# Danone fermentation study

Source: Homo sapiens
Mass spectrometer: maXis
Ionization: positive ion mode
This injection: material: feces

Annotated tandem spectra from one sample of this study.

{"title": 1, "rt_s": 341, "parent_mz": 291.1954, "z": "1+", "Mz": [291.1941, 165.0916, 275.2028, 125.0945, 119.0840, 149.0964, 135.0792, 171.1023, 257.1923, 191.1397, 245.1909, 181.1223, 123.0473, 153.0906, 95.0840, 151.1171, 263.1952, 193.1270, 145.1048, 109.1013, 273.1917, 181.1460, 135.1150, 247.0857, 276.1857, 81.0721, 179.1088, 197.0615, 219.1413, 249.1559, 93.0693, 99.0805, 179.1405, 111.0608, 133.0887, 95.0424], "intensity": [999, 717, 233, 184, 157, 141, 138, 120, 97, 95, 89, 87, 81, 76, 71, 71, 71, 65, 63, 59, 54, 51, 49, 49, 49, 47, 47, 47, 47, 47, 46, 46, 44, 43, 43, 41], "annotation": ["C18H27O3+ (precursor)", "C10H13O2+", "", "", "", "C10H13O+", "", "C9H15O3+", "", "", "C17H25O+ loss of CH2O2", "C11H17O2+", "", "C9H13O2+", "", "", "", "", "", "C8H13+", "", "", "", "", "", "", "", "", "", "", "C7H9+", "C6H11O+", "", "", "", ""]}
-> Composition C18H27O3+; not identified further. Estimated probability 0.99.

{"title": 2, "rt_s": 341, "parent_mz": 309.2061, "z": "1+", "Mz": [291.1949, 165.0910, 179.1074, 292.2006, 193.1229, 95.0858, 81.0702, 109.1015, 309.2083, 171.1041, 121.1012, 263.2039, 273.1856, 93.0698, 107.0846, 153.0913, 166.0938, 83.0854, 135.1169, 151.0959, 293.2090, 245.1889], "intensity": [999, 584, 306, 213, 195, 126, 124, 103, 90, 77, 76, 74, 71, 65, 63, 62, 60, 48, 47, 44, 44, 41], "annotation": ["C18H27O3+ loss of H2O", "C10H13O2+", "C11H15O2+", "", "C12H17O2+", "C7H11+", "C6H9+", "C8H13+", "C18H29O4+ (precursor)", "", "C9H13+", "", "C18H25O2+ loss of 2 H2O", "C7H9+", "C8H11+", "C9H13O2+", "", "C6H11+", "C10H15+", "C6H15O4+", "", "C17H25O+ loss of CH2O2 + H2O"]}
-> Composition C18H29O4+; not identified further. Estimated probability 1.00.

{"title": 3, "rt_s": 355, "parent_mz": 277.2159, "z": "1+", "Mz": [277.2147, 179.1427, 81.0701, 107.0851, 99.0811, 121.1020, 95.0859, 119.0867, 161.1308, 167.1093, 135.1117, 79.0535, 175.1487, 162.1366, 235.2188, 123.1172, 221.1568, 109.1036, 207.1357, 187.1507, 233.1250, 124.1196, 136.1224, 149.1321, 236.1755, 111.0791, 133.0197, 178.0942, 223.1690, 91.0499, 124.0049, 147.1160, 151.1088, 149.0963, 182.9089, 103.0550], "intensity": [999, 377, 302, 242, 232, 207, 188, 152, 138, 127, 104, 102, 102, 98, 88, 86, 83, 81, 81, 79, 79, 65, 63, 63, 63, 61, 61, 60, 60, 56, 56, 56, 56, 54, 54, 52], "annotation": ["C18H29O2+ (precursor)", "C12H19O+ loss of C6H10O", "C6H9+", "C8H11+", "C6H11O+", "C9H13+", "C7H11+", "", "", "", "", "C6H7+", "C13H19+", "", "", "C9H15+", "", "", "", "", "", "", "", "C11H17+", "", "", "", "", "C14H23O2+ loss of C4H6", "", "", "C11H15+", "", "C10H13O+", "", "C8H7+"]}
-> Composition C18H29O2+; not identified further. Estimated probability 1.00.

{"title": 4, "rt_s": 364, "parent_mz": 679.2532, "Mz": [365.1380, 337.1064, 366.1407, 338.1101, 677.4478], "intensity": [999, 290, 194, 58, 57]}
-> Unknown.

{"title": 5, "rt_s": 435, "parent_mz": 411.3625, "z": "1+", "Mz": [411.3622, 203.1802, 177.1638, 189.1636, 193.1586, 109.1007, 393.3492, 217.1949, 175.1487, 161.1331, 191.1768, 95.0849, 121.1010, 205.1960, 123.1164, 135.1163, 315.2672, 215.1802, 147.1159, 201.1631, 245.2290, 133.0989, 233.1900, 394.3542, 159.1168, 81.0702, 409.3155, 107.0864, 149.1297, 119.0868, 219.1767, 163.1468, 97.1000, 243.2148, 204.1806, 247.2057], "intensity": [999, 264, 216, 201, 165, 162, 158, 148, 129, 125, 124, 123, 118, 111, 95, 87, 85, 84, 82, 80, 77, 75, 71, 68, 66, 64, 61, 59, 55, 48, 43, 40, 39, 39, 38, 38], "annotation": ["C29H47O+ (precursor)", "C15H23+", "C13H21+", "C14H21+", "C13H21O+", "C8H13+", "C29H45+ loss of H2O", "C16H25+", "C13H19+", "C12H17+", "", "C7H11+", "C9H13+", "C15H25+", "C9H15+", "C10H15+", "C22H35O+ loss of C7H12", "C16H23+", "C11H15+", "C15H21+", "", "", "C16H25O+", "", "C12H15+", "C6H9+", "", "C8H11+", "", "", "", "", "", "", "", "C17H27O+"]}
-> C29H47O+; most likely C29H46O as [M+H]+. No structure assigned. Likely class: Prenol lipids. Estimated probability 0.84.
Possible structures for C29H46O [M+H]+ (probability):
- CC1(C)CCC2CCC3(C)C(=CCC4C5(C)CCC(=O)C(C)(C)C5CCC43C)C2C1, p=29%
- CC1CCC2(C)CCC3(C)C(=CCC4C5(C)CCC(=O)C(C)C5CCC43C)C2C1C, p=3%
- not listed, p=68%

{"title": 6, "rt_s": 457, "parent_mz": 384.3480, "z": "1+", "Mz": [338.3398, 339.3477, 121.1026, 139.1493, 153.1645, 321.3152, 223.2151, 157.1004, 100.0751, 137.1328, 151.0055, 209.1101, 170.1558, 365.2220, 328.1913, 81.0663, 193.1641, 298.1139, 327.2222, 339.3132, 107.0876, 183.1193, 184.1699, 355.1557, 185.1718, 323.2927, 341.2034, 203.1035, 205.0194, 226.2044, 311.1968, 97.1008, 143.1072, 289.2990, 341.3455], "intensity": [999, 107, 97, 95, 75, 75, 73, 71, 67, 67, 64, 64, 60, 60, 56, 54, 54, 54, 52, 52, 49, 49, 49, 49, 47, 47, 47, 45, 45, 45, 45, 43, 43, 43, 43], "annotation": ["C22H44NO+ loss of CH2O2", "", "", "", "C11H21+", "C22H41O+ loss of CH5NO2", "", "C12H13+", "C5H10NO+", "C10H17+", "", "", "", "", "", "", "", "", "", "", "", "", "C11H22NO+", "", "", "C21H39O2+ loss of C2H7NO", "", "", "", "", "", "C7H13+", "C8H15O2+", "", ""]}
-> Composition C23H46NO3+; not identified further. Likely class: Carboxylic acids and derivatives. Estimated probability 0.98.
